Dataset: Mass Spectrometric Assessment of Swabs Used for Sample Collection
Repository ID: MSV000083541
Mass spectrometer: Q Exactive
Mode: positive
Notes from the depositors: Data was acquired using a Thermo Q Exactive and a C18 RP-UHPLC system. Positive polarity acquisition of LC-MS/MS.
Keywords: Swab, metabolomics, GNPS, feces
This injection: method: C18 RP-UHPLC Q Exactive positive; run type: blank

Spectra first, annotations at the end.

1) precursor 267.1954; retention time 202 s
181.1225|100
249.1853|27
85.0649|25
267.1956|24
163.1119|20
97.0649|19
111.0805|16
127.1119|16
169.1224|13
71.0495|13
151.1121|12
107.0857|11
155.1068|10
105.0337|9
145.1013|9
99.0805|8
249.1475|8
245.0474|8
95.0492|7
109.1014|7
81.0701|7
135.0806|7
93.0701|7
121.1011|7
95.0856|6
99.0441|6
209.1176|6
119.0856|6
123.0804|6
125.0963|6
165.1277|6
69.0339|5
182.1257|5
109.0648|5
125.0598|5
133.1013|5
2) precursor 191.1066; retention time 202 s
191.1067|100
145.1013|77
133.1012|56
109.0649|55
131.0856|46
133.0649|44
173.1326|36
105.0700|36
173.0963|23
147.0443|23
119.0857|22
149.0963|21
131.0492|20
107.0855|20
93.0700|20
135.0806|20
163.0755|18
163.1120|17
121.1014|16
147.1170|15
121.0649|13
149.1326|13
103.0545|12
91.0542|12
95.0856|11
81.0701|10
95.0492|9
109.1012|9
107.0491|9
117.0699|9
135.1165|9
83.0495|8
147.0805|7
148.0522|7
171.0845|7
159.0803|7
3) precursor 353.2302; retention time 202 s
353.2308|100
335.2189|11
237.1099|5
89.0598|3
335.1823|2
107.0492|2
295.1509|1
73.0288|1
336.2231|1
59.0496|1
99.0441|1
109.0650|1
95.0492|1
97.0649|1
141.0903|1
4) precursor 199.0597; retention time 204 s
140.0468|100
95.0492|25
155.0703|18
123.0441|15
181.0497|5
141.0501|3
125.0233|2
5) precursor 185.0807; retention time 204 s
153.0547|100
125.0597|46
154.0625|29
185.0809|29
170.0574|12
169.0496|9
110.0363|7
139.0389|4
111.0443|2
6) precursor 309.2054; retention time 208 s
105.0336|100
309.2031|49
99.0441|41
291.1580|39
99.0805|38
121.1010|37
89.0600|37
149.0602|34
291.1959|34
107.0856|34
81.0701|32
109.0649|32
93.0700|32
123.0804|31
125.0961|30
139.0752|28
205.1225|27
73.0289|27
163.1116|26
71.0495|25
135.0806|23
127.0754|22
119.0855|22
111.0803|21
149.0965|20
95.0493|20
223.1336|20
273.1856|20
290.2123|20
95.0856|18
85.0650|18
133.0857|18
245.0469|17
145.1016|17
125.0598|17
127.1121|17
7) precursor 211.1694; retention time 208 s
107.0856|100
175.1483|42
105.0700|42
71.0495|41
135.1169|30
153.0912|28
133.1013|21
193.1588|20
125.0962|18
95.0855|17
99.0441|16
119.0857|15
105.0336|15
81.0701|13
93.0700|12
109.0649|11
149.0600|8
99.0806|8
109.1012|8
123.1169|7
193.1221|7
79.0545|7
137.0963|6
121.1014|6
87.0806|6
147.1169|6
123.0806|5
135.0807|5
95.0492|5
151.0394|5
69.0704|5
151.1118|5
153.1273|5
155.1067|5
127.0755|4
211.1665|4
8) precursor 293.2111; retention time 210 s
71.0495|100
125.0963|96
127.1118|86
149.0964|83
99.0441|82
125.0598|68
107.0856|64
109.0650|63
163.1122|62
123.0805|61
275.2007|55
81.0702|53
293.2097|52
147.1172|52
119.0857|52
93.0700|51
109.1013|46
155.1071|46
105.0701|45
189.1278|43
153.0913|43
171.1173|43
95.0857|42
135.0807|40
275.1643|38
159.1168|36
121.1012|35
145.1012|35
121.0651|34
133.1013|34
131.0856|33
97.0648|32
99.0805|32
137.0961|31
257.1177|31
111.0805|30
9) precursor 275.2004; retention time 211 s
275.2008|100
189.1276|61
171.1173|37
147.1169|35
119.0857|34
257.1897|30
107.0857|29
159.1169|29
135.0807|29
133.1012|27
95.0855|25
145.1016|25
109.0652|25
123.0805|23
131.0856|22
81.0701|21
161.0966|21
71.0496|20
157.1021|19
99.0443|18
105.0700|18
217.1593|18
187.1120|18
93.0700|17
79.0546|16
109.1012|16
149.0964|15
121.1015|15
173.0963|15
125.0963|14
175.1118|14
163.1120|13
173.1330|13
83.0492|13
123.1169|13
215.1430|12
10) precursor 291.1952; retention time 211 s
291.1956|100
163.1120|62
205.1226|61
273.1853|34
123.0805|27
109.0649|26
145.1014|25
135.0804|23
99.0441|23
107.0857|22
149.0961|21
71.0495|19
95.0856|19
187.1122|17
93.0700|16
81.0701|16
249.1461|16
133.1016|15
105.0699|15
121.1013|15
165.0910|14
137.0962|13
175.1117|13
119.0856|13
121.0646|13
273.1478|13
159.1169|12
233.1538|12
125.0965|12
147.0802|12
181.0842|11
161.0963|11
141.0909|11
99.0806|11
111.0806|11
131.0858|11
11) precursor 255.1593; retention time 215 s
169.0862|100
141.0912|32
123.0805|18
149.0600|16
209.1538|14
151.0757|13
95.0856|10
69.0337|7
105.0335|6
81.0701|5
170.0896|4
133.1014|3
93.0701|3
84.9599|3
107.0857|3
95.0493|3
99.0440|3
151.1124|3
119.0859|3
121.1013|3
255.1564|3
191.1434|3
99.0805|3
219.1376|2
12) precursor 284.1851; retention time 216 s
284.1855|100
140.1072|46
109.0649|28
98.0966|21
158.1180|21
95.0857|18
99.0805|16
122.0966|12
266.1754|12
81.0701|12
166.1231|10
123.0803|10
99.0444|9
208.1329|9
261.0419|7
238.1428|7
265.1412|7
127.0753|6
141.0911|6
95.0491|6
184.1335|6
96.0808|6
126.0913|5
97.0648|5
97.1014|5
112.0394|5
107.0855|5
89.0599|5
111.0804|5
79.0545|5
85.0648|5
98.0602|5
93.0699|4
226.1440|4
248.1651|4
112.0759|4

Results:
1 (267.1954): Composition C16H27O3+; not identified further.
Annotated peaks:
  m/z 267.1956 C16H27O3+ precursor
  m/z 249.1853 C16H25O2+ (loss of H2O)
  m/z 209.1176 C12H17O3+ (loss of C4H10)
  m/z 181.1225 C11H17O2+ (loss of C5H10O)
  m/z 169.1224 C10H17O2+ (loss of C6H10O)
  m/z 165.1277 C11H17O+
  m/z 163.1119 C11H15O+
  m/z 155.1068 C9H15O2+
  m/z 151.1121 C10H15O+
  m/z 145.1013 C11H13+
  m/z 135.0806 C9H11O+
  m/z 133.1013 C10H13+
  m/z 127.1119 C8H15O+
  m/z 125.0963 C8H13O+
  m/z 125.0598 C7H9O2+
  m/z 123.0804 C8H11O+
  m/z 121.1011 C9H13+
  m/z 119.0856 C9H11+
  m/z 111.0805 C7H11O+
  m/z 109.1014 C8H13+
  m/z 109.0648 C7H9O+
  m/z 107.0857 C8H11+
  m/z 105.0337 C7H5O+
  m/z 99.0805 C6H11O+
  m/z 99.0441 C5H7O2+
  m/z 97.0649 C6H9O+
  m/z 95.0856 C7H11+
  m/z 95.0492 C6H7O+
  m/z 93.0701 C7H9+
  m/z 85.0649 C5H9O+
  m/z 81.0701 C6H9+
  m/z 71.0495 C4H7O+
  m/z 69.0339 C4H5O+
2 (191.1066): Composition C12H15O2+; not identified further.
Annotated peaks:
  m/z 191.1067 C12H15O2+ precursor
  m/z 173.0963 C12H13O+ (loss of H2O)
  m/z 163.1120 C11H15O+ (loss of CO)
  m/z 163.0755 C10H11O2+ (loss of C2H4)
  m/z 159.0803 C11H11O+ (loss of CH4O)
  m/z 149.0963 C10H13O+ (loss of C2H2O)
  m/z 147.1170 C11H15+ (loss of CO2)
  m/z 147.0805 C10H11O+ (loss of C2H4O)
  m/z 147.0443 C9H7O2+ (loss of C3H8)
  m/z 145.1013 C11H13+ (loss of CH2O2)
  m/z 135.1165 C10H15+ (loss of C2O2)
  m/z 135.0806 C9H11O+ (loss of C3H4O)
  m/z 133.1012 C10H13+ (loss of C2H2O2)
  m/z 133.0649 C9H9O+ (loss of C3H6O)
  m/z 131.0856 C10H11+ (loss of C2H4O2)
  m/z 131.0492 C9H7O+ (loss of C3H8O)
  m/z 121.1014 C9H13+ (loss of C3H2O2)
  m/z 121.0649 C8H9O+ (loss of C4H6O)
  m/z 119.0857 C9H11+ (loss of C3H4O2)
  m/z 117.0699 C9H9+ (loss of C3H6O2)
  m/z 109.1012 C8H13+ (loss of C4H2O2)
  m/z 109.0649 C7H9O+ (loss of C5H6O)
  m/z 107.0855 C8H11+ (loss of C4H4O2)
  m/z 107.0491 C7H7O+ (loss of C5H8O)
  m/z 105.0700 C8H9+ (loss of C4H6O2)
  m/z 103.0545 C8H7+ (loss of C4H8O2)
  m/z 95.0856 C7H11+ (loss of C5H4O2)
  m/z 95.0492 C6H7O+ (loss of C6H8O)
  m/z 93.0700 C7H9+ (loss of C5H6O2)
  m/z 91.0542 C7H7+
  m/z 83.0495 C5H7O+
  m/z 81.0701 C6H9+
3 (353.2302): Ion C18H34NaO5+, likely [M+Na]+ of C18H34O5; structure open.
Annotated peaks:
  m/z 353.2308 C18H34NaO5+ precursor
  m/z 335.2189 C18H32NaO4+ (loss of H2O)
  m/z 295.1509 C14H24NaO5+ (loss of C4H10)
  m/z 237.1099 C11H18NaO4+
  m/z 141.0903 C8H13O2+
  m/z 109.0650 C7H9O+
  m/z 107.0492 C7H7O+
  m/z 99.0441 C5H7O2+
  m/z 97.0649 C6H9O+
  m/z 95.0492 C6H7O+
  m/z 73.0288 C3H5O2+
  m/z 59.0496 C3H7O+
4 (199.0597): [M+H]+ of Syringic acid (C9H10O5); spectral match. COc1cc(C(=O)O)cc(OC)c1O.
Annotated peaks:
  m/z 181.0497 C9H9O4+ (loss of H2O)
  m/z 155.0703 C8H11O3+ (loss of CO2)
  m/z 140.0468 C7H8O3+•
  m/z 125.0233 C6H5O3+ (loss of C3H6O2)
  m/z 123.0441 C7H7O2+ (loss of C2H4O3)
  m/z 95.0492 C6H7O+
5 (185.0807): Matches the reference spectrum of 3,4,5-Trimethoxyphenol. Formula C9H12O4, ion [M+H]+, structure COc1cc(O)cc(OC)c1OC.
Annotated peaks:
  m/z 185.0809 C9H13O4+ precursor
  m/z 170.0574 C8H10O4+•
  m/z 154.0625 C8H10O3+•
  m/z 153.0547 C8H9O3+ (loss of CH4O)
  m/z 139.0389 C7H7O3+ (loss of C2H6O)
  m/z 125.0597 C7H9O2+ (loss of C2H4O2)
  m/z 111.0443 C6H7O2+ (loss of C3H6O2)
6 (309.2054): Ion C18H29O4+, likely [M+H]+ of C18H28O4; structure open.
Annotated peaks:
  m/z 309.2031 C18H29O4+ precursor
  m/z 291.1959 C18H27O3+ (loss of H2O)
  m/z 273.1856 C18H25O2+ (loss of 2 H2O)
  m/z 223.1336 C13H19O3+ (loss of C5H10O)
  m/z 205.1225 C13H17O2+
  m/z 163.1116 C11H15O+
  m/z 149.0965 C10H13O+
  m/z 149.0602 C9H9O2+
  m/z 145.1016 C11H13+
  m/z 139.0752 C8H11O2+
  m/z 135.0806 C9H11O+
  m/z 127.1121 C8H15O+
  m/z 127.0754 C7H11O2+
  m/z 125.0961 C8H13O+
  m/z 125.0598 C7H9O2+
  m/z 123.0804 C8H11O+
  m/z 121.1010 C9H13+
  m/z 119.0855 C9H11+
  m/z 111.0803 C7H11O+
  m/z 109.0649 C7H9O+
  m/z 107.0856 C8H11+
  m/z 105.0336 C7H5O+
  m/z 99.0805 C6H11O+
  m/z 99.0441 C5H7O2+
  m/z 95.0856 C7H11+
  m/z 95.0493 C6H7O+
  m/z 93.0700 C7H9+
  m/z 85.0650 C5H9O+
  m/z 81.0701 C6H9+
  m/z 73.0289 C3H5O2+
  m/z 71.0495 C4H7O+
7 (211.1694): Ion C13H23O2+, likely [M+H]+ of C13H22O2; structure open.
Annotated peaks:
  m/z 193.1588 C13H21O+ (loss of H2O)
  m/z 175.1483 C13H19+ (loss of 2 H2O)
  m/z 155.1067 C9H15O2+ (loss of C4H8)
  m/z 153.1273 C10H17O+ (loss of C3H6O)
  m/z 153.0912 C9H13O2+ (loss of C4H10)
  m/z 151.1118 C10H15O+ (loss of C3H8O)
  m/z 147.1169 C11H15+ (loss of C2H8O2)
  m/z 137.0963 C9H13O+ (loss of C4H10O)
  m/z 135.1169 C10H15+ (loss of C3H8O2)
  m/z 133.1013 C10H13+ (loss of C3H10O2)
  m/z 127.0755 C7H11O2+ (loss of C6H12)
  m/z 125.0962 C8H13O+ (loss of C5H10O)
  m/z 123.1169 C9H15+ (loss of C4H8O2)
  m/z 123.0806 C8H11O+ (loss of C5H12O)
  m/z 121.1014 C9H13+ (loss of C4H10O2)
  m/z 109.1012 C8H13+
  m/z 109.0649 C7H9O+
  m/z 107.0856 C8H11+
  m/z 105.0700 C8H9+
  m/z 99.0806 C6H11O+
  m/z 99.0441 C5H7O2+
  m/z 95.0855 C7H11+
  m/z 95.0492 C6H7O+
  m/z 93.0700 C7H9+
  m/z 87.0806 C5H11O+
  m/z 81.0701 C6H9+
  m/z 79.0545 C6H7+
  m/z 71.0495 C4H7O+
  m/z 69.0704 C5H9+
Structure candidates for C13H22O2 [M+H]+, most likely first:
  CC(=O)CCC=C(C)CCC(=O)C(C)C (in silico): 9%
  C=C1CCC(O)C(C)(C)C1CCC(C)=O: 7%
  4-(4-hydroxy-2,6,6-trimethylcyclohexen-1-yl)butan-2-one, CC(=O)CCC1=C(C)CC(O)CC1(C)C: 4%
  other: 80%
8 (293.2111): Composition C18H29O3+; not identified further.
Annotated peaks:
  m/z 293.2097 C18H29O3+ precursor
  m/z 275.2007 C18H27O2+ (loss of H2O)
  m/z 189.1278 C13H17O+
  m/z 163.1122 C11H15O+
  m/z 159.1168 C12H15+
  m/z 155.1071 C9H15O2+
  m/z 153.0913 C9H13O2+
  m/z 149.0964 C10H13O+
  m/z 147.1172 C11H15+
  m/z 145.1012 C11H13+
  m/z 137.0961 C9H13O+
  m/z 135.0807 C9H11O+
  m/z 133.1013 C10H13+
  m/z 131.0856 C10H11+
  m/z 127.1118 C8H15O+
  m/z 125.0963 C8H13O+
  m/z 125.0598 C7H9O2+
  m/z 123.0805 C8H11O+
  m/z 121.1012 C9H13+
  m/z 121.0651 C8H9O+
  m/z 119.0857 C9H11+
  m/z 111.0805 C7H11O+
  m/z 109.1013 C8H13+
  m/z 109.0650 C7H9O+
  m/z 107.0856 C8H11+
  m/z 105.0701 C8H9+
  m/z 99.0805 C6H11O+
  m/z 99.0441 C5H7O2+
  m/z 97.0648 C6H9O+
  m/z 95.0857 C7H11+
  m/z 93.0700 C7H9+
  m/z 81.0702 C6H9+
  m/z 71.0495 C4H7O+
9 (275.2004): Composition C18H27O2+; not identified further.
Annotated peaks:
  m/z 275.2008 C18H27O2+ precursor
  m/z 257.1897 C18H25O+ (loss of H2O)
  m/z 217.1593 C15H21O+ (loss of C3H6O)
  m/z 215.1430 C15H19O+ (loss of C3H8O)
  m/z 189.1276 C13H17O+ (loss of C5H10O)
  m/z 187.1120 C13H15O+ (loss of C5H12O)
  m/z 175.1118 C12H15O+
  m/z 173.1330 C13H17+
  m/z 173.0963 C12H13O+
  m/z 171.1173 C13H15+
  m/z 163.1120 C11H15O+
  m/z 161.0966 C11H13O+
  m/z 159.1169 C12H15+
  m/z 157.1021 C12H13+
  m/z 149.0964 C10H13O+
  m/z 147.1169 C11H15+
  m/z 145.1016 C11H13+
  m/z 135.0807 C9H11O+
  m/z 133.1012 C10H13+
  m/z 131.0856 C10H11+
  m/z 125.0963 C8H13O+
  m/z 123.1169 C9H15+
  m/z 123.0805 C8H11O+
  m/z 121.1015 C9H13+
  m/z 119.0857 C9H11+
  m/z 109.1012 C8H13+
  m/z 109.0652 C7H9O+
  m/z 107.0857 C8H11+
  m/z 105.0700 C8H9+
  m/z 99.0443 C5H7O2+
  m/z 95.0855 C7H11+
  m/z 93.0700 C7H9+
  m/z 83.0492 C5H7O+
  m/z 81.0701 C6H9+
  m/z 79.0546 C6H7+
  m/z 71.0496 C4H7O+
10 (291.1952): Composition C18H27O3+; not identified further.
Annotated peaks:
  m/z 291.1956 C18H27O3+ precursor
  m/z 273.1853 C18H25O2+ (loss of H2O)
  m/z 233.1538 C15H21O2+ (loss of C3H6O)
  m/z 205.1226 C13H17O2+ (loss of C5H10O)
  m/z 187.1122 C13H15O+
  m/z 175.1117 C12H15O+
  m/z 165.0910 C10H13O2+
  m/z 163.1120 C11H15O+
  m/z 161.0963 C11H13O+
  m/z 159.1169 C12H15+
  m/z 149.0961 C10H13O+
  m/z 147.0802 C10H11O+
  m/z 145.1014 C11H13+
  m/z 141.0909 C8H13O2+
  m/z 137.0962 C9H13O+
  m/z 135.0804 C9H11O+
  m/z 133.1016 C10H13+
  m/z 131.0858 C10H11+
  m/z 125.0965 C8H13O+
  m/z 123.0805 C8H11O+
  m/z 121.1013 C9H13+
  m/z 121.0646 C8H9O+
  m/z 119.0856 C9H11+
  m/z 111.0806 C7H11O+
  m/z 109.0649 C7H9O+
  m/z 107.0857 C8H11+
  m/z 105.0699 C8H9+
  m/z 99.0806 C6H11O+
  m/z 99.0441 C5H7O2+
  m/z 95.0856 C7H11+
  m/z 93.0700 C7H9+
  m/z 81.0701 C6H9+
  m/z 71.0495 C4H7O+
11 (255.1593): Composition C14H23O4+; not identified further.
Annotated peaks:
  m/z 255.1564 C14H23O4+ precursor
  m/z 209.1538 C13H21O2+ (loss of CH2O2)
  m/z 169.0862 C9H13O3+ (loss of C5H10O)
  m/z 151.0757 C9H11O2+
  m/z 141.0912 C8H13O2+
  m/z 123.0805 C8H11O+
  m/z 105.0335 C7H5O+
  m/z 95.0856 C7H11+
  m/z 81.0701 C6H9+
  m/z 69.0337 C4H5O+
12 (284.1851): Composition C15H26NO4+; not identified further.
Annotated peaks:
  m/z 284.1855 C15H26NO4+ precursor
  m/z 266.1754 C15H24NO3+ (loss of H2O)
  m/z 248.1651 C15H22NO2+ (loss of 2 H2O)
  m/z 226.1440 C12H20NO3+ (loss of C3H6O)
  m/z 208.1329 C12H18NO2+ (loss of C3H8O2)
  m/z 184.1335 C10H18NO2+
  m/z 166.1231 C10H16NO+
  m/z 158.1180 C8H16NO2+
  m/z 141.0911 C8H13O2+
  m/z 140.1072 C8H14NO+
  m/z 127.0753 C7H11O2+
  m/z 126.0913 C7H12NO+
  m/z 123.0803 C8H11O+
  m/z 122.0966 C8H12N+
  m/z 112.0759 C6H10NO+
  m/z 112.0394 C5H6NO2+
  m/z 111.0804 C7H11O+
  m/z 109.0649 C7H9O+
  m/z 107.0855 C8H11+
  m/z 99.0805 C6H11O+
  m/z 99.0444 C5H7O2+
  m/z 98.0966 C6H12N+
  m/z 98.0602 C5H8NO+
  m/z 97.1014 C7H13+
  m/z 97.0648 C6H9O+
  m/z 96.0808 C6H10N+
  m/z 95.0857 C7H11+
  m/z 95.0491 C6H7O+
  m/z 93.0699 C7H9+
  m/z 85.0648 C5H9O+
  m/z 81.0701 C6H9+
  m/z 79.0545 C6H7+
